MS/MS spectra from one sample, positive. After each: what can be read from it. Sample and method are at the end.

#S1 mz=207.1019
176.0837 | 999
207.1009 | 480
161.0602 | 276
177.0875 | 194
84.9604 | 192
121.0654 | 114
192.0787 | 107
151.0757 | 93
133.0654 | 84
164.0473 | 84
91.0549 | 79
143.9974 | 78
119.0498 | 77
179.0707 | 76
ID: Composition C12H15O3+; not identified further. Estimated probability 1.00. Elutes at 11.7 min.
Peak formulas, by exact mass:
91.0549 C7H7+
119.0498 C8H7O+ loss of C4H8O2
121.0654 C8H9O+ loss of C4H6O2
133.0654 C9H9O+ loss of C3H6O2
151.0757 C9H11O2+ loss of C3H4O
161.0602 C10H9O2+ loss of C2H6O
176.0837 C11H12O2+•
179.0707 C10H11O3+ loss of C2H4
192.0787 C11H12O3+•
207.1009 C12H15O3+ precursor

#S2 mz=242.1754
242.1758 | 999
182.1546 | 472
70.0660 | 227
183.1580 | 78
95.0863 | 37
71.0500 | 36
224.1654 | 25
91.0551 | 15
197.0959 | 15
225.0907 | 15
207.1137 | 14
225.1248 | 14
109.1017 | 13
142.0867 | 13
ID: Likely formula C13H23NO3 ([M+H]+, ion C13H24NO3+). Estimated probability 0.75. Elutes at 11.6 min.
Peak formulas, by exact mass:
70.0660 C4H8N+
71.0500 C4H7O+
95.0863 C7H11+
182.1546 C11H20NO+ loss of C2H4O2
224.1654 C13H22NO2+ loss of H2O
242.1758 C13H24NO3+ precursor

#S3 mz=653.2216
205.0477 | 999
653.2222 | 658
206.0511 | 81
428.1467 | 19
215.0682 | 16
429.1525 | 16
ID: Likely formula C32H38O13 ([M+Na]+, ion C32H38NaO13+). Estimated probability 0.97. Elutes at 11.7 min.
Peak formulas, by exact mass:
205.0477 C9H10NaO4+
653.2222 C32H38NaO13+ precursor

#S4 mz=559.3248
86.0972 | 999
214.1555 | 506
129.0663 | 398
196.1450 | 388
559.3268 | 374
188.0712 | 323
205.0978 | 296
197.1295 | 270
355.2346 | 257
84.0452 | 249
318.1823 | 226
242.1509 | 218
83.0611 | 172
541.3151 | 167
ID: Likely formula C28H42N6O6 ([M+H]+, ion C28H43N6O6+). Estimated probability 0.99. Elutes at 11.7 min.
Peak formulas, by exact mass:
83.0611 C4H7N2+
84.0452 C4H6NO+
86.0972 C5H12N+
129.0663 C5H9N2O2+
188.0712 C11H10NO2+
196.1450 C10H18N3O+
197.1295 C10H17N2O2+
205.0978 C11H13N2O2+
214.1555 C10H20N3O2+
242.1509 C11H20N3O3+
318.1823 C17H24N3O3+
541.3151 C28H41N6O5+ loss of H2O
559.3268 C28H43N6O6+ precursor

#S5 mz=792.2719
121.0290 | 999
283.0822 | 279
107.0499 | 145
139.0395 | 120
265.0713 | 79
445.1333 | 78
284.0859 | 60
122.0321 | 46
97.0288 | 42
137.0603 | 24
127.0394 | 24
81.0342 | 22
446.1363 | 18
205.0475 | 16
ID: Likely formula C37H42O18 ([M+NH4]+, ion C37H46NO18+). Estimated probability 0.97. Elutes at 11.6 min.
Peak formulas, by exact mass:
97.0288 C5H5O2+
107.0499 C7H7O+
121.0290 C7H5O2+
139.0395 C7H7O3+
265.0713 C13H13O6+
283.0822 C13H15O7+

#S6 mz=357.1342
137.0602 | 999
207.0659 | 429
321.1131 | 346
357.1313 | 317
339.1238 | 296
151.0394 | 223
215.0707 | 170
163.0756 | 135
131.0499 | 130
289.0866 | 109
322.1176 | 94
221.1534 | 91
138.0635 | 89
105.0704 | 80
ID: Likely formula C20H20O6 ([M+H]+, ion C20H21O6+). Estimated probability 0.97. Elutes at 11.7 min.
Peak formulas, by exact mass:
105.0704 C8H9+
131.0499 C9H7O+
137.0602 C8H9O2+
151.0394 C8H7O3+
163.0756 C10H11O2+
207.0659 C11H11O4+
215.0707 C13H11O3+
289.0866 C19H13O3+ loss of CH8O3
321.1131 C20H17O4+ loss of 2 H2O
339.1238 C20H19O5+ loss of H2O
357.1313 C20H21O6+ precursor

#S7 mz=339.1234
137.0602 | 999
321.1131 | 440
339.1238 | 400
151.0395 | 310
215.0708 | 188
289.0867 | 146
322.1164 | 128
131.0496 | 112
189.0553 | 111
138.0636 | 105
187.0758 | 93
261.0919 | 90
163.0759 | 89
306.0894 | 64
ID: Composition C20H19O5+; not identified further. Estimated probability 1.00. Elutes at 11.6 min.
Peak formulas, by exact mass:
131.0496 C9H7O+
137.0602 C8H9O2+
151.0395 C8H7O3+
163.0759 C10H11O2+
187.0758 C12H11O2+
189.0553 C11H9O3+
215.0708 C13H11O3+
261.0919 C18H13O2+ loss of C2H6O3
289.0867 C19H13O3+ loss of CH6O2
321.1131 C20H17O4+ loss of H2O
339.1238 C20H19O5+ precursor

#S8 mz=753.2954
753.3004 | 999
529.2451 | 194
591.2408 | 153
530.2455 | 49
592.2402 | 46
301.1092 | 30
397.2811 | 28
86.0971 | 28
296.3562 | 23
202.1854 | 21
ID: Unassigned. Elutes at 11.7 min.

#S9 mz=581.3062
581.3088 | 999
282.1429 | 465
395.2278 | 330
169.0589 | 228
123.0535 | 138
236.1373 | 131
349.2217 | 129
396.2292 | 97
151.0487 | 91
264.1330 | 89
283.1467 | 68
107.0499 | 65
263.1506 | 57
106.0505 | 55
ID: Likely formula C28H42N6O6 ([M+Na]+, ion C28H42N6NaO6+). This ion alone may not settle the call. Estimated probability 0.92. Elutes at 11.7 min.
Peak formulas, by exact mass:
106.0505 C3H8NO3+
107.0499 C7H7O+
123.0535 C4H8N2NaO+
151.0487 C5H8N2NaO2+
169.0589 C5H10N2NaO3+
263.1506 C12H23O6+
264.1330 C11H19N3NaO3+
282.1429 C8H20N5O6+
349.2217 C13H29N6O5+
395.2278 C17H32N4NaO5+
581.3088 C28H42N6NaO6+ precursor

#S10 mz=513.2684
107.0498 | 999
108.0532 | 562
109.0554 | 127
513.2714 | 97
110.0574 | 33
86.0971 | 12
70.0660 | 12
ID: Unknown. Elutes at 11.6 min.

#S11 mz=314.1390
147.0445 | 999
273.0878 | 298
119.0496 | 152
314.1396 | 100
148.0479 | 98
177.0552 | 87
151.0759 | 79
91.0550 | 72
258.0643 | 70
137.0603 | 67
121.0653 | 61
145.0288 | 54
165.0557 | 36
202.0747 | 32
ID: Composition C18H20NO4+; not identified further. Estimated probability 0.99. Elutes at 11.7 min.
Peak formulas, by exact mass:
91.0550 C7H7+
119.0496 C8H7O+
121.0653 C8H9O+
137.0603 C8H9O2+
145.0288 C9H5O2+
147.0445 C9H7O2+
151.0759 C9H11O2+
177.0552 C10H9O3+
314.1396 C18H20NO4+ precursor

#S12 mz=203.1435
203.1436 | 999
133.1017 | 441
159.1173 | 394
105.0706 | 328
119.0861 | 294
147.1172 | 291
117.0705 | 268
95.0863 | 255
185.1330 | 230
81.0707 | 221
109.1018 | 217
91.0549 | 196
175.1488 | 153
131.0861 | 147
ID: Composition C14H19O+; not identified further. Estimated probability 1.00. Elutes at 11.7 min.
Peak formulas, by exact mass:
81.0707 C6H9+
91.0549 C7H7+
95.0863 C7H11+
105.0706 C8H9+ loss of C6H10O
109.1018 C8H13+ loss of C6H6O
117.0705 C9H9+ loss of C5H10O
119.0861 C9H11+ loss of C5H8O
131.0861 C10H11+ loss of C4H8O
133.1017 C10H13+ loss of C4H6O
147.1172 C11H15+ loss of C3H4O
159.1173 C12H15+ loss of C2H4O
175.1488 C13H19+ loss of CO
185.1330 C14H17+ loss of H2O
203.1436 C14H19O+ precursor

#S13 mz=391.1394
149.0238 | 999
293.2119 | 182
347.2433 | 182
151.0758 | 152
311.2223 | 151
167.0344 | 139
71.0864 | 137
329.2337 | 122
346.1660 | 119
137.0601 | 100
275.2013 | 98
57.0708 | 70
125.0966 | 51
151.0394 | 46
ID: Composition C20H23O8+; not identified further. Estimated probability 0.93. Elutes at 11.7 min.
Peak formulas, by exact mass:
57.0708 C4H9+
71.0864 C5H11+
125.0966 C8H13O+
137.0601 C8H9O2+
149.0238 C8H5O3+
151.0394 C8H7O3+
151.0758 C9H11O2+
167.0344 C8H7O4+

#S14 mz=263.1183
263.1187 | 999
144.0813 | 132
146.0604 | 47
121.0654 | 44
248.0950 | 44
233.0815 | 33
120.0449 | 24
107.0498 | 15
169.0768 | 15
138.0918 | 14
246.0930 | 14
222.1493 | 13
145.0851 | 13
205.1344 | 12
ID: Likely formula C17H14N2O ([M+H]+, ion C17H15N2O+). Estimated probability 0.94. Elutes at 11.7 min.
Peak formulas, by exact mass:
107.0498 C7H7O+
120.0449 C7H6NO+
121.0654 C8H9O+
144.0813 C10H10N+
146.0604 C9H8NO+
169.0768 C11H9N2+ loss of C6H6O
246.0930 C17H12NO+ loss of NH3
248.0950 C16H12N2O+•
263.1187 C17H15N2O+ precursor
Candidates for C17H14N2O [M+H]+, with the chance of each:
18% 2-(4,9-dihydro-3H-pyrido[3,4-b]indol-1-yl)phenol, Oc1ccccc1C1=NCCc2c1[nH]c1ccccc21
9% Oc1ccc(C2=NCCc3c2[nH]c2ccccc32)cc1 (in silico)
73% something else

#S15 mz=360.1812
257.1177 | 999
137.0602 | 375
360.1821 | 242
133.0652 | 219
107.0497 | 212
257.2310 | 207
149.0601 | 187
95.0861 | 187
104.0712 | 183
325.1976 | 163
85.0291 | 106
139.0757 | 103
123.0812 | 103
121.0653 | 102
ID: Composition C20H26NO5+; not identified further. Estimated probability 0.94. Elutes at 11.7 min.
Peak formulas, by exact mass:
85.0291 C4H5O2+
95.0861 C7H11+
104.0712 C4H10NO2+
107.0497 C7H7O+
121.0653 C8H9O+
123.0812 C8H11O+
133.0652 C9H9O+
137.0602 C8H9O2+
139.0757 C8H11O2+
149.0601 C9H9O2+
257.1177 C16H17O3+
360.1821 C20H26NO5+ precursor

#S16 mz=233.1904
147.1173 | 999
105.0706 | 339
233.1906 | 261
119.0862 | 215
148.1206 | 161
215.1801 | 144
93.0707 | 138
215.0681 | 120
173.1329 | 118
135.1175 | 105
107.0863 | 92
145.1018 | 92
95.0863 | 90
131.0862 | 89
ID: Composition C16H25O+; not identified further. Estimated probability 1.00. Elutes at 11.6 min.
Peak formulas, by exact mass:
93.0707 C7H9+
95.0863 C7H11+
105.0706 C8H9+
107.0863 C8H11+
119.0862 C9H11+
131.0862 C10H11+
135.1175 C10H15+ loss of C6H10O
145.1018 C11H13+ loss of C5H12O
147.1173 C11H15+ loss of C5H10O
173.1329 C13H17+ loss of C3H8O
215.1801 C16H23+ loss of H2O
233.1906 C16H25O+ precursor

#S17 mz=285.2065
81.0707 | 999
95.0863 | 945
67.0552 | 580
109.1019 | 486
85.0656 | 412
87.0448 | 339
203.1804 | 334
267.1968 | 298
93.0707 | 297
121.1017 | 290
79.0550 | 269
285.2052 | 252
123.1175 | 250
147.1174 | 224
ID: Composition C16H29O4+; not identified further. Estimated probability 0.99. Elutes at 11.7 min.
Peak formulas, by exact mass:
67.0552 C5H7+
79.0550 C6H7+
81.0707 C6H9+
85.0656 C5H9O+
87.0448 C4H7O2+
93.0707 C7H9+
95.0863 C7H11+
109.1019 C8H13+
121.1017 C9H13+
123.1175 C9H15+
147.1174 C11H15+
203.1804 C15H23+ loss of CH6O4
267.1968 C16H27O3+ loss of H2O
285.2052 C16H29O4+ precursor

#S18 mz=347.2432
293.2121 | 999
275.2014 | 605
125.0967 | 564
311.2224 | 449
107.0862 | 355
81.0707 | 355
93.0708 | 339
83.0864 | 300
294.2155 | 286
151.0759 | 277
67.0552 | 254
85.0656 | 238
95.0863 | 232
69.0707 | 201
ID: Composition C18H35O6+; not identified further. Estimated probability 1.00. Elutes at 11.7 min.
Peak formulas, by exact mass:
67.0552 C5H7+
69.0707 C5H9+
81.0707 C6H9+
83.0864 C6H11+
85.0656 C5H9O+
93.0708 C7H9+
95.0863 C7H11+
107.0862 C8H11+
125.0967 C8H13O+
151.0759 C9H11O2+
275.2014 C18H27O2+ loss of H8O4
293.2121 C18H29O3+ loss of 3 H2O
311.2224 C18H31O4+ loss of 2 H2O

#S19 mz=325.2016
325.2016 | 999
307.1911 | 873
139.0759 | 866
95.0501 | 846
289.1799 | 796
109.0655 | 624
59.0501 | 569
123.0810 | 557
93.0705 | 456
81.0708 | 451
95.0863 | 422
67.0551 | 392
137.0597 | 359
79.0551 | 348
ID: Composition C18H29O5+; not identified further. Estimated probability 0.98. Elutes at 11.7 min.
Peak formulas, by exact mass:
59.0501 C3H7O+
67.0551 C5H7+
79.0551 C6H7+
81.0708 C6H9+
93.0705 C7H9+
95.0501 C6H7O+
95.0863 C7H11+
109.0655 C7H9O+
123.0810 C8H11O+
137.0597 C8H9O2+
139.0759 C8H11O2+
307.1911 C18H27O4+ loss of H2O
325.2016 C18H29O5+ precursor

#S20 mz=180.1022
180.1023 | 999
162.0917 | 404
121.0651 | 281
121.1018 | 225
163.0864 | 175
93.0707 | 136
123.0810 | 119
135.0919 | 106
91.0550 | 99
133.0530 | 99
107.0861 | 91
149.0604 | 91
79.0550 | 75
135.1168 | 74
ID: Composition C10H14NO2+; not identified further. Estimated probability 0.99. Elutes at 11.7 min.
Peak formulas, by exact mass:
79.0550 C6H7+
91.0550 C7H7+ loss of C3H7NO2
93.0707 C7H9+ loss of C3H5NO2
107.0861 C8H11+ loss of C2H3NO2
121.0651 C8H9O+ loss of C2H5NO
121.1018 C9H13+ loss of CHNO2
123.0810 C8H11O+ loss of C2H3NO
133.0530 C8H7NO+•
149.0604 C9H9O2+ loss of CH5N
162.0917 C10H12NO+ loss of H2O
180.1023 C10H14NO2+ precursor

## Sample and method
Source: Cyrtopodium glutiniferum
MS platform: Q Exactive Plus
Study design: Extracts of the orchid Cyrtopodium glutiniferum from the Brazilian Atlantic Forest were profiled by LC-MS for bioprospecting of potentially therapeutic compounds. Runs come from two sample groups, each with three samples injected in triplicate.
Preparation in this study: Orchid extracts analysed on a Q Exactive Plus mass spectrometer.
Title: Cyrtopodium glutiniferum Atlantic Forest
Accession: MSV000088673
